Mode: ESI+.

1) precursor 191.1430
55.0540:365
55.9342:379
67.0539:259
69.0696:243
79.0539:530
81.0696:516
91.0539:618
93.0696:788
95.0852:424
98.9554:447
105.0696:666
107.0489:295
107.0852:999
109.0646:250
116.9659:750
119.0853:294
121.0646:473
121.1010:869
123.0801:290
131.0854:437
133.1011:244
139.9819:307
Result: The ion is C13H19O+. Retention time: 4.4 min.
Peaks:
  m/z 133.1011 C10H13+ (C3H6O lost)
  m/z 131.0854 C10H11+ (C3H8O lost)
  m/z 123.0801 C8H11O+ (C5H8 lost)
  m/z 121.1010 C9H13+ (C4H6O lost)
  m/z 121.0646 C8H9O+ (C5H10 lost)
  m/z 119.0853 C9H11+ (C4H8O lost)
  m/z 109.0646 C7H9O+ (C6H10 lost)
  m/z 107.0852 C8H11+ (C5H8O lost)
  m/z 107.0489 C7H7O+ (C6H12 lost)
  m/z 105.0696 C8H9+ (C5H10O lost)
  m/z 95.0852 C7H11+ (C6H8O lost)
  m/z 93.0696 C7H9+ (C6H10O lost)
  m/z 91.0539 C7H7+
  m/z 81.0696 C6H9+
  m/z 79.0539 C6H7+
  m/z 69.0696 C5H9+
  m/z 67.0539 C5H7+
  m/z 55.0540 C4H7+

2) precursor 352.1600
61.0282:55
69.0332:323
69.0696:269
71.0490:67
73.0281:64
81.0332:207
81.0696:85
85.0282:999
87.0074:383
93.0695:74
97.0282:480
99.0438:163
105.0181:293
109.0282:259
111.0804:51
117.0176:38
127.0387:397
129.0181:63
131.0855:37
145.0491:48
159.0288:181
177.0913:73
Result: Likely formula C14H22O9 ([M+NH4]+, ion C14H26NO9+). Retention time: 4.4 min.
Peaks:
  m/z 177.0913 C11H13O2+
  m/z 159.0288 C6H7O5+
  m/z 145.0491 C6H9O4+
  m/z 129.0181 C5H5O4+
  m/z 127.0387 C6H7O3+
  m/z 111.0804 C7H11O+
  m/z 109.0282 C6H5O2+
  m/z 105.0181 C3H5O4+
  m/z 99.0438 C5H7O2+
  m/z 97.0282 C5H5O2+
  m/z 93.0695 C7H9+
  m/z 87.0074 C3H3O3+
  m/z 85.0282 C4H5O2+
  m/z 81.0696 C6H9+
  m/z 81.0332 C5H5O+
  m/z 73.0281 C3H5O2+
  m/z 71.0490 C4H7O+
  m/z 69.0696 C5H9+
  m/z 69.0332 C4H5O+
  m/z 61.0282 C2H5O2+
Structure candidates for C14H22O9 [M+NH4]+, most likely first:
  CC(C)=CCOC1OC(COC(=O)CC(=O)O)C(O)C(O)C1O (in silico), p=0.10
  C=CC(C)(C)OC1OC(COC(=O)CC(=O)O)C(O)C(O)C1O (in silico), p=0.04
  something else, p=0.86

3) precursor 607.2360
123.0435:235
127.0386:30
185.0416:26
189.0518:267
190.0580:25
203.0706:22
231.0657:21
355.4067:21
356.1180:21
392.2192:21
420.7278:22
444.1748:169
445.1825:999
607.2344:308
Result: Likely formula C28H40O13 ([M+Na]+, ion C28H40NaO13+). Retention time: 4.4 min.
Peaks:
  m/z 607.2344 C28H40NaO13+ (precursor)
  m/z 445.1825 C22H30NaO8+
  m/z 444.1748 C22H29NaO8+•
  m/z 189.0518 C9H10NaO3+
  m/z 123.0435 C7H7O2+
Structure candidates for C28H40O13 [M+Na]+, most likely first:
  COc1cc(CC(CO)C(CO)Cc2cc(OC)c(OC3OC(CO)C(O)C(O)C3O)c(OC)c2)cc(OC)c1O, p=0.45
  COCC(Cc1cc(OC)c(O)c(OC)c1)C(COC1OC(CO)C(O)C(O)C1O)Cc1cc(O)c(O)c(OC)c1, p=0.04
  COc1cc(CC(CO)C(COC2OC(CO)C(O)C(O)C2O)Cc2cc(OC)c(O)c(OC)c2)cc(OC)c1O, p=0.03
  something else, p=0.48

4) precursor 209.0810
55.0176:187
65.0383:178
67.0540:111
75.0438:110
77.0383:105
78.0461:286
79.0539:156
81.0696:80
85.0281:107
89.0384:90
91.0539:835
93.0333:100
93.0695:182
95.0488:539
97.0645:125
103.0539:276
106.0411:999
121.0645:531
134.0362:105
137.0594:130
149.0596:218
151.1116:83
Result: The ion is C11H13O4+. Retention time: 4.4 min.
Peaks:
  m/z 149.0596 C9H9O2+ (C2H4O2 lost)
  m/z 137.0594 C8H9O2+ (C3H4O2 lost)
  m/z 134.0362 C8H6O2+•
  m/z 121.0645 C8H9O+ (C3H4O3 lost)
  m/z 106.0411 C7H6O+•
  m/z 103.0539 C8H7+
  m/z 97.0645 C6H9O+
  m/z 95.0488 C6H7O+
  m/z 93.0695 C7H9+
  m/z 93.0333 C6H5O+
  m/z 91.0539 C7H7+
  m/z 89.0384 C7H5+
  m/z 85.0281 C4H5O2+
  m/z 81.0696 C6H9+
  m/z 79.0539 C6H7+
  m/z 78.0461 C6H6+•
  m/z 77.0383 C6H5+
  m/z 75.0438 C3H7O2+
  m/z 67.0540 C5H7+
  m/z 65.0383 C5H5+
  m/z 55.0176 C3H3O+

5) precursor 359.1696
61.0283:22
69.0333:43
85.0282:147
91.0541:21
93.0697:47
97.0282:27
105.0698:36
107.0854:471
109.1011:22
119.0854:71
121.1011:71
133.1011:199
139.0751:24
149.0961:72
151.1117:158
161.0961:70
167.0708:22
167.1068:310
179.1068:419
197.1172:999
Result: Likely formula C17H26O8 ([M+H]+, ion C17H27O8+). Retention time: 4.4 min.
Peaks:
  m/z 197.1172 C11H17O3+
  m/z 179.1068 C11H15O2+
  m/z 167.1068 C10H15O2+
  m/z 161.0961 C11H13O+
  m/z 151.1117 C10H15O+
  m/z 149.0961 C10H13O+
  m/z 133.1011 C10H13+
  m/z 121.1011 C9H13+
  m/z 119.0854 C9H11+
  m/z 107.0854 C8H11+
  m/z 93.0697 C7H9+
  m/z 85.0282 C4H5O2+
  m/z 69.0333 C4H5O+

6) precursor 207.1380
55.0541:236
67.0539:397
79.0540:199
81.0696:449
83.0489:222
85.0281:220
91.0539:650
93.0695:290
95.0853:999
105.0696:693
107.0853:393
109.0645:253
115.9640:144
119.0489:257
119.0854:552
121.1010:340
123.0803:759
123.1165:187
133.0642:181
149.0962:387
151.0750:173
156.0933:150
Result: The ion is C13H19O2+. Retention time: 4.5 min.
Peaks:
  m/z 156.0933 C12H12+•
  m/z 151.0750 C9H11O2+ (C4H8 lost)
  m/z 149.0962 C10H13O+ (C3H6O lost)
  m/z 133.0642 C9H9O+ (C4H10O lost)
  m/z 123.1165 C9H15+ (C4H4O2 lost)
  m/z 123.0803 C8H11O+ (C5H8O lost)
  m/z 121.1010 C9H13+ (C4H6O2 lost)
  m/z 119.0854 C9H11+ (C4H8O2 lost)
  m/z 119.0489 C8H7O+ (C5H12O lost)
  m/z 109.0645 C7H9O+ (C6H10O lost)
  m/z 107.0853 C8H11+
  m/z 105.0696 C8H9+
  m/z 95.0853 C7H11+
  m/z 93.0695 C7H9+
  m/z 91.0539 C7H7+
  m/z 85.0281 C4H5O2+
  m/z 83.0489 C5H7O+
  m/z 81.0696 C6H9+
  m/z 79.0540 C6H7+
  m/z 67.0539 C5H7+
  m/z 55.0541 C4H7+

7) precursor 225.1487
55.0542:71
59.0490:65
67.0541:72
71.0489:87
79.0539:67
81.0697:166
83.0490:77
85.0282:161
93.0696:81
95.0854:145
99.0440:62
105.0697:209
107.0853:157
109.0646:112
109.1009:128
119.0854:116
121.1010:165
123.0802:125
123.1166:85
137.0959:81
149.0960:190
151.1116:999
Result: Likely formula C13H20O3 ([M+H]+, ion C13H21O3+). Retention time: 4.5 min.
Peaks:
  m/z 151.1116 C10H15O+ (C3H6O2 lost)
  m/z 149.0960 C10H13O+ (C3H8O2 lost)
  m/z 137.0959 C9H13O+ (C4H8O2 lost)
  m/z 123.1166 C9H15+
  m/z 123.0802 C8H11O+
  m/z 121.1010 C9H13+
  m/z 119.0854 C9H11+
  m/z 109.1009 C8H13+
  m/z 109.0646 C7H9O+
  m/z 107.0853 C8H11+
  m/z 105.0697 C8H9+
  m/z 99.0440 C5H7O2+
  m/z 95.0854 C7H11+
  m/z 93.0696 C7H9+
  m/z 85.0282 C4H5O2+
  m/z 83.0490 C5H7O+
  m/z 81.0697 C6H9+
  m/z 79.0539 C6H7+
  m/z 71.0489 C4H7O+
  m/z 67.0541 C5H7+
  m/z 59.0490 C3H7O+
  m/z 55.0542 C4H7+

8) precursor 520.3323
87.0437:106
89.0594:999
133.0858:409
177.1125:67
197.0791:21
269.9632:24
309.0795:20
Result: Best structure, with high confidence: undecaethylene glycol, OCCOCCOCCOCCOCCOCCOCCOCCOCCOCCOCCO (C22H46O12, [M+NH4]+). Retention time: 4.5 min.
Peaks:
  m/z 177.1125 C8H17O4+ (*CCOCCOCCOCCO)
  m/z 133.0858 C6H13O3+ (*CCOCCOCCO)
  m/z 89.0594 C4H9O2+ (*CCOCCO)
  m/z 87.0437 C4H7O2+
Structure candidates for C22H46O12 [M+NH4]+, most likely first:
  undecaethylene glycol, OCCOCCOCCOCCOCCOCCOCCOCCOCCOCCOCCO, p=0.96
  something else, p=0.04

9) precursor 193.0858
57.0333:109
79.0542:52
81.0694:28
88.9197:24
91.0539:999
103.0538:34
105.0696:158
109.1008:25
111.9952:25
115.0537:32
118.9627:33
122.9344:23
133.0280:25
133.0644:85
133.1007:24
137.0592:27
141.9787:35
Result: The ion is C11H13O3+. Retention time: 4.6 min.
Peaks:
  m/z 133.0644 C9H9O+ (C2H4O2 lost)
  m/z 105.0696 C8H9+ (C3H4O3 lost)
  m/z 91.0539 C7H7+
  m/z 79.0542 C6H7+
  m/z 57.0333 C3H5O+

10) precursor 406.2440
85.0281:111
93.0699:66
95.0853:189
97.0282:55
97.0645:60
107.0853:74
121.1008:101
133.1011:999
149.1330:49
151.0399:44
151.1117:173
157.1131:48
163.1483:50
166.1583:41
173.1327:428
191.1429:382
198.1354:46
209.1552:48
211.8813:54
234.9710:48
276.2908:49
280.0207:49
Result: Likely formula C19H32O8 ([M+NH4]+, ion C19H36NO8+). Retention time: 4.6 min.
Peaks:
  m/z 191.1429 C13H19O+
  m/z 173.1327 C13H17+
  m/z 166.1583 C11H20N+
  m/z 163.1483 C12H19+
  m/z 151.1117 C10H15O+
  m/z 149.1330 C11H17+
  m/z 133.1011 C10H13+
  m/z 121.1008 C9H13+
  m/z 107.0853 C8H11+
  m/z 97.0645 C6H9O+
  m/z 97.0282 C5H5O2+
  m/z 95.0853 C7H11+
  m/z 93.0699 C7H9+
  m/z 85.0281 C4H5O2+
Structure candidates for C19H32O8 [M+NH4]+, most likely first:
  CC(=O)CCC1=C(C)C(OC2OC(CO)C(O)C(O)C2O)C(O)CC1(C)C, p=0.06
  Icariside B8, CC(=O)CCC1=C(C)C(O)C(OC2OC(CO)C(O)C(O)C2O)CC1(C)C, p=0.06
  CC(=O)CCC1C(C)=CC(OC2OC(CO)C(O)C(O)C2O)C(O)C1(C)C, p=0.03
  something else, p=0.85

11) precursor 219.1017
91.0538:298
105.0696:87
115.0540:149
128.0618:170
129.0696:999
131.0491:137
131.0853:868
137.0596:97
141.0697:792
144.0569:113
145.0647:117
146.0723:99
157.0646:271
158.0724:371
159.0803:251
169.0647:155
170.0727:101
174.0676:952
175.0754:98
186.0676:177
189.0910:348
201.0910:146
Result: The ion is C13H15O3+. Retention time: 4.7 min.
Peaks:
  m/z 201.0910 C13H13O2+ (H2O lost)
  m/z 189.0910 C12H13O2+ (CH2O lost)
  m/z 186.0676 C12H10O2+•
  m/z 175.0754 C11H11O2+ (C2H4O lost)
  m/z 174.0676 C11H10O2+•
  m/z 170.0727 C12H10O+•
  m/z 169.0647 C12H9O+ (CH6O2 lost)
  m/z 159.0803 C11H11O+ (C2H4O2 lost)
  m/z 158.0724 C11H10O+•
  m/z 157.0646 C11H9O+ (C2H6O2 lost)
  m/z 145.0647 C10H9O+ (C3H6O2 lost)
  m/z 144.0569 C10H8O+•
  m/z 141.0697 C11H9+ (C2H6O3 lost)
  m/z 137.0596 C8H9O2+ (C5H6O lost)
  m/z 131.0853 C10H11+ (C3H4O3 lost)
  m/z 131.0491 C9H7O+ (C4H8O2 lost)
  m/z 129.0696 C10H9+ (C3H6O3 lost)
  m/z 128.0618 C10H8+•
  m/z 115.0540 C9H7+
  m/z 105.0696 C8H9+
  m/z 91.0538 C7H7+

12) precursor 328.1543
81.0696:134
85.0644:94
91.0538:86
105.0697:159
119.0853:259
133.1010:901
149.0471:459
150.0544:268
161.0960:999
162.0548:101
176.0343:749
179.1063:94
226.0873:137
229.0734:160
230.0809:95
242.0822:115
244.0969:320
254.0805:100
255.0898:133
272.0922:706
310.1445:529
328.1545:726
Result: Likely formula C19H21NO4 ([M+H]+, ion C19H22NO4+). Retention time: 4.7 min.
Peaks:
  m/z 328.1545 C19H22NO4+ (precursor)
  m/z 310.1445 C19H20NO3+ (H2O lost)
  m/z 272.0922 C15H14NO4+ (C4H8 lost)
  m/z 254.0805 C15H12NO3+ (C4H10O lost)
  m/z 244.0969 C14H14NO3+ (C5H8O lost)
  m/z 230.0809 C13H12NO3+ (C6H10O lost)
  m/z 229.0734 C13H11NO3+•
  m/z 179.1063 C11H15O2+
  m/z 176.0343 C9H6NO3+
  m/z 162.0548 C9H8NO2+
  m/z 161.0960 C11H13O+
  m/z 150.0544 C8H8NO2+
  m/z 149.0471 C8H7NO2+•
  m/z 133.1010 C10H13+
  m/z 119.0853 C9H11+
  m/z 105.0697 C8H9+
  m/z 91.0538 C7H7+
  m/z 85.0644 C5H9O+
  m/z 81.0696 C6H9+

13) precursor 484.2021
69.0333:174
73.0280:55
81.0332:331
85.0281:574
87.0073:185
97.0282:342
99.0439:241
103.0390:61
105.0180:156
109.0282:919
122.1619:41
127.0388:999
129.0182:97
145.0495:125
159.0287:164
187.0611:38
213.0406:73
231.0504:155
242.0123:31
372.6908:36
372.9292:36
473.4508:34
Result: Likely formula C19H30O13 ([M+NH4]+, ion C19H34NO13+). Retention time: 4.7 min.
Peaks:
  m/z 231.0504 C9H11O7+
  m/z 159.0287 C6H7O5+
  m/z 145.0495 C6H9O4+
  m/z 129.0182 C5H5O4+
  m/z 127.0388 C6H7O3+
  m/z 109.0282 C6H5O2+
  m/z 105.0180 C3H5O4+
  m/z 103.0390 C4H7O3+
  m/z 99.0439 C5H7O2+
  m/z 97.0282 C5H5O2+
  m/z 87.0073 C3H3O3+
  m/z 85.0281 C4H5O2+
  m/z 81.0332 C5H5O+
  m/z 73.0280 C3H5O2+
  m/z 69.0333 C4H5O+

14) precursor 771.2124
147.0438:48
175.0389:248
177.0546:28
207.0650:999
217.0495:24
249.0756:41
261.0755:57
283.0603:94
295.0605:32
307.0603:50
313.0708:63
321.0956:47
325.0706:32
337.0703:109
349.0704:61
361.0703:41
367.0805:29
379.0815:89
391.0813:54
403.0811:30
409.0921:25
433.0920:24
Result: The ion is C37H39O18+. Retention time: 4.7 min.
Peaks:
  m/z 391.0813 C22H15O7+
  m/z 379.0815 C21H15O7+
  m/z 361.0703 C21H13O6+
  m/z 349.0704 C20H13O6+
  m/z 337.0703 C19H13O6+
  m/z 321.0956 C16H17O7+
  m/z 313.0708 C17H13O6+
  m/z 307.0603 C18H11O5+
  m/z 283.0603 C16H11O5+
  m/z 261.0755 C14H13O5+
  m/z 249.0756 C13H13O5+
  m/z 207.0650 C11H11O4+
  m/z 175.0389 C10H7O3+
  m/z 147.0438 C9H7O2+

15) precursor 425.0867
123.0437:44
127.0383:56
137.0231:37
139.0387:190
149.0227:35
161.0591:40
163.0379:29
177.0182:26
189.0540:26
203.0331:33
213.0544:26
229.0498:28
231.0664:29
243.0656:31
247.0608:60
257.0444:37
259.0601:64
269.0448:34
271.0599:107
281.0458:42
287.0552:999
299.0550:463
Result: The ion is C22H17O9+. Retention time: 4.8 min.
Peaks:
  m/z 299.0550 C16H11O6+
  m/z 287.0552 C15H11O6+
  m/z 271.0599 C15H11O5+
  m/z 259.0601 C14H11O5+
  m/z 139.0387 C7H7O3+
  m/z 127.0383 C6H7O3+
  m/z 123.0437 C7H7O2+

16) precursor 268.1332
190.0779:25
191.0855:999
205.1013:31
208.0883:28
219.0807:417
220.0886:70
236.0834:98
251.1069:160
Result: The ion is C17H18NO2+. Likely class: Aporphines. Retention time: 4.8 min.
Peaks:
  m/z 251.1069 C17H15O2+ (NH3 lost)
  m/z 219.0807 C16H11O+ (CH7NO lost)
  m/z 191.0855 C15H11+ (C2H7NO2 lost)

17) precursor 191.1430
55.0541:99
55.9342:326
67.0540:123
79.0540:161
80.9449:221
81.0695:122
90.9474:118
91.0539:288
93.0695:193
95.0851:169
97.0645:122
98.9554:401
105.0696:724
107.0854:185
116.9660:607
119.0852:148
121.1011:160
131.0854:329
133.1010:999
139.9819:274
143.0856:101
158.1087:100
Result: The ion is C13H19O+. Retention time: 4.8 min.
Peaks:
  m/z 158.1087 C12H14+•
  m/z 143.0856 C11H11+ (C2H8O lost)
  m/z 133.1010 C10H13+ (C3H6O lost)
  m/z 131.0854 C10H11+ (C3H8O lost)
  m/z 121.1011 C9H13+ (C4H6O lost)
  m/z 119.0852 C9H11+ (C4H8O lost)
  m/z 107.0854 C8H11+ (C5H8O lost)
  m/z 105.0696 C8H9+ (C5H10O lost)
  m/z 97.0645 C6H9O+ (C7H10 lost)
  m/z 95.0851 C7H11+ (C6H8O lost)
  m/z 93.0695 C7H9+ (C6H10O lost)
  m/z 91.0539 C7H7+
  m/z 81.0695 C6H9+
  m/z 79.0540 C6H7+
  m/z 67.0540 C5H7+
  m/z 55.0541 C4H7+
Structure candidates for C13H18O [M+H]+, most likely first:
  4-[(E)-but-2-enylidene]-3,5,5-trimethylcyclohex-2-en-1-one, CC=CC=C1C(C)=CC(=O)CC1(C)C, p=0.46
  4-(2,4,4-trimethylcyclohexa-1,5-dien-1-yl)but-3-en-2-one, CC(=O)C=CC1=C(C)CC(C)(C)C=C1, p=0.13
  4-(2,6,6-Trimethylcyclohexa-1,3-dienyl)but-3-en-2-one, CC(=O)C=CC1=C(C)C=CCC1(C)C, p=0.05
  something else, p=0.36

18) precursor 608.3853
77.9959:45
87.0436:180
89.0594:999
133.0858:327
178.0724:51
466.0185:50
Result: Best structure, with high confidence: HO-PEG13-OH, OCCOCCOCCOCCOCCOCCOCCOCCOCCOCCOCCOCCOCCO (C26H54O14, [M+NH4]+). Retention time: 4.9 min.
Peaks:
  m/z 133.0858 C6H13O3+ (*CCOCCOCCO)
  m/z 89.0594 C4H9O2+ (*CCOCCO)
  m/z 87.0436 C4H7O2+
Structure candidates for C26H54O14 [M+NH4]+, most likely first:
  HO-PEG13-OH, OCCOCCOCCOCCOCCOCCOCCOCCOCCOCCOCCOCCOCCO, p=0.95
  something else, p=0.05

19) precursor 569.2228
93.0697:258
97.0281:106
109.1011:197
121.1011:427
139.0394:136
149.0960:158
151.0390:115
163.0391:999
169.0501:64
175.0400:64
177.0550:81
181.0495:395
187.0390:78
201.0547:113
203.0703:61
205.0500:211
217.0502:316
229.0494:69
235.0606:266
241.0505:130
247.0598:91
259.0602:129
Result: The ion is C27H37O13+. Retention time: 4.9 min.
Peaks:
  m/z 259.0602 C14H11O5+
  m/z 247.0598 C13H11O5+
  m/z 235.0606 C12H11O5+
  m/z 229.0494 C13H9O4+
  m/z 205.0500 C11H9O4+
  m/z 203.0703 C12H11O3+
  m/z 201.0547 C12H9O3+
  m/z 187.0390 C11H7O3+
  m/z 181.0495 C9H9O4+
  m/z 177.0550 C10H9O3+
  m/z 169.0501 C8H9O4+
  m/z 163.0391 C9H7O3+
  m/z 151.0390 C8H7O3+
  m/z 149.0960 C10H13O+
  m/z 139.0394 C7H7O3+
  m/z 121.1011 C9H13+
  m/z 109.1011 C8H13+
  m/z 97.0281 C5H5O2+
  m/z 93.0697 C7H9+

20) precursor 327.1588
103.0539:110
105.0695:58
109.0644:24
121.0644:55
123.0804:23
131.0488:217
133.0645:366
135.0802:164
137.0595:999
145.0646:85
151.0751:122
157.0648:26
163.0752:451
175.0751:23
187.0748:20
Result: The ion is C20H23O4+. Retention time: 5.0 min.
Peaks:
  m/z 163.0752 C10H11O2+
  m/z 151.0751 C9H11O2+
  m/z 145.0646 C10H9O+
  m/z 137.0595 C8H9O2+
  m/z 135.0802 C9H11O+
  m/z 133.0645 C9H9O+
  m/z 131.0488 C9H7O+
  m/z 121.0644 C8H9O+
  m/z 105.0695 C8H9+
  m/z 103.0539 C8H7+
Structure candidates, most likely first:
  Secoisolariciresinol, COc1cc(CC(CO)C(CO)Cc2ccc(O)c(OC)c2)ccc1O as [M+H-2H2O]+, p=0.30
  COc1ccc2c(c1)CC(C1COc3ccc(OC)cc3C1)CO2 as [M+H]+, p=0.03
  something else, p=0.67

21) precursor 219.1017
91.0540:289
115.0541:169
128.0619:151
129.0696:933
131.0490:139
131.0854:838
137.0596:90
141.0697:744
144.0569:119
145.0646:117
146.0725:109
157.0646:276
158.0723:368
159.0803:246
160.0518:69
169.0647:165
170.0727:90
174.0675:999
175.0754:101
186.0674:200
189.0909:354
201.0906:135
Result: The ion is C13H15O3+. Retention time: 5.0 min.
Peaks:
  m/z 201.0906 C13H13O2+ (H2O lost)
  m/z 189.0909 C12H13O2+ (CH2O lost)
  m/z 186.0674 C12H10O2+•
  m/z 175.0754 C11H11O2+ (C2H4O lost)
  m/z 174.0675 C11H10O2+•
  m/z 169.0647 C12H9O+ (CH6O2 lost)
  m/z 159.0803 C11H11O+ (C2H4O2 lost)
  m/z 158.0723 C11H10O+•
  m/z 157.0646 C11H9O+ (C2H6O2 lost)
  m/z 146.0725 C10H10O+•
  m/z 145.0646 C10H9O+ (C3H6O2 lost)
  m/z 144.0569 C10H8O+•
  m/z 141.0697 C11H9+ (C2H6O3 lost)
  m/z 137.0596 C8H9O2+ (C5H6O lost)
  m/z 131.0854 C10H11+ (C3H4O3 lost)
  m/z 131.0490 C9H7O+ (C4H8O2 lost)
  m/z 129.0696 C10H9+ (C3H6O3 lost)
  m/z 128.0619 C10H8+•
  m/z 115.0541 C9H7+
  m/z 91.0540 C7H7+

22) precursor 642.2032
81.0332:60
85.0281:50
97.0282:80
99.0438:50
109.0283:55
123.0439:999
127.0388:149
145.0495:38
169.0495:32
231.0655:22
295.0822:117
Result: Likely formula C28H32O16 ([M+NH4]+, ion C28H36NO16+). Retention time: 5.0 min.
Peaks:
  m/z 295.0822 C17H13NO4+•
  m/z 127.0388 C6H7O3+
  m/z 123.0439 C7H7O2+
  m/z 109.0283 C6H5O2+
  m/z 99.0438 C5H7O2+
  m/z 97.0282 C5H5O2+
  m/z 85.0281 C4H5O2+
  m/z 81.0332 C5H5O+

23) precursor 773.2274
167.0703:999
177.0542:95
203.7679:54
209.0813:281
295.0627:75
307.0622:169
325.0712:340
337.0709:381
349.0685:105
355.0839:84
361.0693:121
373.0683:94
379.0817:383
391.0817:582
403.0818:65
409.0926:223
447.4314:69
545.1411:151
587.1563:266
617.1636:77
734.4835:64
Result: Likely formula C37H40O18 ([M+H]+, ion C37H41O18+). Retention time: 5.1 min.
Peaks:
  m/z 545.1411 C30H25O10+
  m/z 409.0926 C22H17O8+
  m/z 403.0818 C23H15O7+
  m/z 391.0817 C22H15O7+
  m/z 379.0817 C21H15O7+
  m/z 361.0693 C21H13O6+
  m/z 337.0709 C19H13O6+
  m/z 325.0712 C18H13O6+
  m/z 209.0813 C11H13O4+
  m/z 177.0542 C10H9O3+
  m/z 167.0703 C9H11O3+
Structure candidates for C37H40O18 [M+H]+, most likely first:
  COc1cc(CCC(=O)OC2C(c3c(O)c(C4OC(CO)C(O)C(O)C4O)c(O)c4c(=O)cc(-c5ccc(O)cc5)oc34)OCC(O)C2O)cc(OC)c1O (in silico), p=0.10
  COc1cc(CCC(=O)OC2C(c3c(O)c(C4OC(CO)C(O)C(O)C4O)c4oc(-c5ccc(O)cc5)cc(=O)c4c3O)OCC(O)C2O)cc(OC)c1O (in silico), p=0.03
  something else, p=0.87

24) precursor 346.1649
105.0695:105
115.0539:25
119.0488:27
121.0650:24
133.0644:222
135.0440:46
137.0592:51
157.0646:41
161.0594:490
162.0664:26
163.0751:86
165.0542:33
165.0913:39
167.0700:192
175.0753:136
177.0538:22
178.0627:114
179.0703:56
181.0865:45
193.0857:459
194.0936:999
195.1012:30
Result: The ion is C19H24NO5+. Retention time: 5.1 min.
Peaks:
  m/z 194.0936 C11H14O3+•
  m/z 193.0857 C11H13O3+
  m/z 181.0865 C10H13O3+
  m/z 179.0703 C10H11O3+
  m/z 178.0627 C10H10O3+•
  m/z 175.0753 C11H11O2+
  m/z 167.0700 C9H11O3+
  m/z 163.0751 C10H11O2+
  m/z 161.0594 C10H9O2+
  m/z 157.0646 C11H9O+
  m/z 137.0592 C8H9O2+
  m/z 135.0440 C8H7O2+
  m/z 133.0644 C9H9O+
  m/z 105.0695 C8H9+

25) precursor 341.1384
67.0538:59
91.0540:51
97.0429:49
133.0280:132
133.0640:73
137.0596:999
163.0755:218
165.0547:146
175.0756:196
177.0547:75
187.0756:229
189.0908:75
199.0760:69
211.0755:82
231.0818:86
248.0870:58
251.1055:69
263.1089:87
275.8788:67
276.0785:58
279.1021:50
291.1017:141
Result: The ion is C20H21O5+. Retention time: 5.1 min.
Peaks:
  m/z 291.1017 C19H15O3+ (CH6O2 lost)
  m/z 279.1021 C18H15O3+ (C2H6O2 lost)
  m/z 251.1055 C17H15O2+ (C3H6O3 lost)
  m/z 211.0755 C14H11O2+
  m/z 199.0760 C13H11O2+
  m/z 189.0908 C12H13O2+
  m/z 187.0756 C12H11O2+
  m/z 177.0547 C10H9O3+
  m/z 175.0756 C11H11O2+
  m/z 165.0547 C9H9O3+
  m/z 163.0755 C10H11O2+
  m/z 137.0596 C8H9O2+
  m/z 133.0640 C9H9O+
  m/z 133.0280 C8H5O2+
  m/z 91.0540 C7H7+
  m/z 67.0538 C5H7+

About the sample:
Organism: Piper
Acquired on: Orbitrap ID-X
Preparation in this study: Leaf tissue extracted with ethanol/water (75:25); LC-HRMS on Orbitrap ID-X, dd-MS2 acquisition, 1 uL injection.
Material: leaf
Extract: ethanol/water 75:25
Method: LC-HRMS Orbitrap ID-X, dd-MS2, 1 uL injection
Project: Piper Plants LC-HRMS Screening
